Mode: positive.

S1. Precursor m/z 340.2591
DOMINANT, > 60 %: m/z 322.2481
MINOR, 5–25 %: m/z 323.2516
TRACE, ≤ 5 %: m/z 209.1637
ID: Ion C18H34N3O3+, likely [M+H]+ of C18H33N3O3; structure open. Likely class: Lactams. Confidence 0.94. Collision energy 35.
Peak assignments: 322.2481: C18H32N3O2+ (H2O lost)
Possible structures for C18H33N3O3 [M+H]+ (probability): O=C1CCCCCNC(=O)CCCCC(=O)NCCCCCCN1 (in silico) 18% | O=C1CCCCCNC(=O)CCCCCNC(=O)CCCCCN1 16% | not listed 66%

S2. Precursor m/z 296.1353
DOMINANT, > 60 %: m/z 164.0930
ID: The ion is C12H18N5O4+. Confidence 0.91. Collision energy 35.
Peak assignments: 164.0930: C7H10N5+
Possible structures for C12H17N5O4 [M+H]+ (probability): N6,N6-Dimethyladenosine, CN(C)c1ncnc2c1ncn2C1OC(CO)C(O)C1O 47% | n6-ethyladenosine, CCNc1ncnc2c1ncn2C1OC(CO)C(O)C1O 6% | not listed 47%

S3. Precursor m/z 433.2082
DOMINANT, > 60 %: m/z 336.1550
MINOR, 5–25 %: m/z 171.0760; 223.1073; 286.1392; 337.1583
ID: Ion C21H29N4O6+, likely [M+H]+ of C21H28N4O6; structure open. Confidence 0.91. Collision energy 35.
Peak assignments: 336.1550: C16H22N3O5+ (C5H7NO lost) | 286.1392: C12H20N3O5+ | 223.1073: C11H15N2O3+ | 171.0760: C7H11N2O3+
Possible structures for C21H28N4O6 [M+H]+ (probability): O=C(CNC(=O)C1CC(O)CN1C(=O)C1CCCN1)NC(Cc1ccccc1)C(=O)O (in silico) 17% | not listed 83%

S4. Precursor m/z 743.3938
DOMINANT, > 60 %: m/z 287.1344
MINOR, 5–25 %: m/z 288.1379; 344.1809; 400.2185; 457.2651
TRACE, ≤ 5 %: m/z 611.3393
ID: Ion C32H55N8O12+, likely [M+H]+ of C32H54N8O12; structure open. Likely class: Carboxylic acids and derivatives. Confidence 0.96. Collision energy 35.
Peak assignments: 611.3393: C28H47N6O9+ | 344.1809: C15H26N3O6+

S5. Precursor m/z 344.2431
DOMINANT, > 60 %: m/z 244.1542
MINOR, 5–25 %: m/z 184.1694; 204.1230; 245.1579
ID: Ion C18H34NO5+, likely [M+H]+ of C18H33NO5; structure open. Likely class: Fatty Acyls. Confidence 0.94. Collision energy 35.
Peak assignments: 244.1542: C12H22NO4+ | 204.1230: C9H18NO4+ | 184.1694: C11H22NO+
Possible structures for C18H33NO5 [M+H]+ (probability): CC(C)OC(=O)CCC(=O)OCCN1C(C)(C)CC(O)CC1(C)C (in silico) 8% | COC(C)C(=O)CCC(=O)OCCN1C(C)(C)CC(O)CC1(C)C 6% | CCCOC(=O)CCC(=O)OCCN1C(C)(C)CC(O)CC1(C)C (in silico) 4% | not listed 82%

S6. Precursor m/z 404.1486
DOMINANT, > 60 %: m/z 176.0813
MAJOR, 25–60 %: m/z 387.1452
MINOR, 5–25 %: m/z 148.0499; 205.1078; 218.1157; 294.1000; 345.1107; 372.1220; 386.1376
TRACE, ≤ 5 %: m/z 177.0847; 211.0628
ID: Ion C19H23ClN5O3+, likely [M+H]+ of C19H22ClN5O3; structure open. Confidence 0.92. Collision energy 35.
Peak assignments: 387.1452: C19H22ClN5O2+• | 386.1376: C19H21ClN5O2+ (H2O lost) | 372.1220: C18H19ClN5O2+ (CH4O lost) | 345.1107: C17H18ClN4O2+ (C2H5NO lost) | 294.1000: C14H17ClN3O2+ | 218.1157: C8H17ClN5+ | 211.0628: C10H12ClN2O+ | 205.1078: C10H13N4O+ | 176.0813: C9H10N3O+ | 148.0499: C7H6N3O+

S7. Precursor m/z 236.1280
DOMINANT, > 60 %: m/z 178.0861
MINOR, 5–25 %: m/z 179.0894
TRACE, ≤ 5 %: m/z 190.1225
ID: Ion C13H18NO3+, likely [M+H]+ of C13H17NO3; structure open. Likely class: Carboxylic acids and derivatives. Confidence 0.96. Collision energy 35.
Peak assignments: 190.1225: C12H16NO+ (CH2O2 lost) | 178.0861: C10H12NO2+ (C3H6O lost)
Possible structures for C13H17NO3 [M+H]+ (probability): 2-(3-oxobutylamino)-3-phenylpropanoic acid, CC(=O)CCNC(Cc1ccccc1)C(=O)O 50% | not listed 50%

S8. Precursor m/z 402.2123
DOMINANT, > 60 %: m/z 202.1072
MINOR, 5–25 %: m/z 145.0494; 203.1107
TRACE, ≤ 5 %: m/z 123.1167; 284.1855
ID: Ion C19H32NO8+, likely [M+H]+ of C19H31NO8; structure open. Likely class: Carboxylic acids and derivatives. Confidence 0.97. Collision energy 35.
Peak assignments: 284.1855: C15H26NO4+ | 202.1072: C9H16NO4+ | 145.0494: C6H9O4+ | 123.1167: C9H15+
Possible structures for C19H31NO8 [M+H]+ (probability): CC1(C)CC(OC(=O)CCC(=O)O)CC(C)(C)N1CCOC(=O)CCC(=O)O (in silico) 22% | not listed 78%
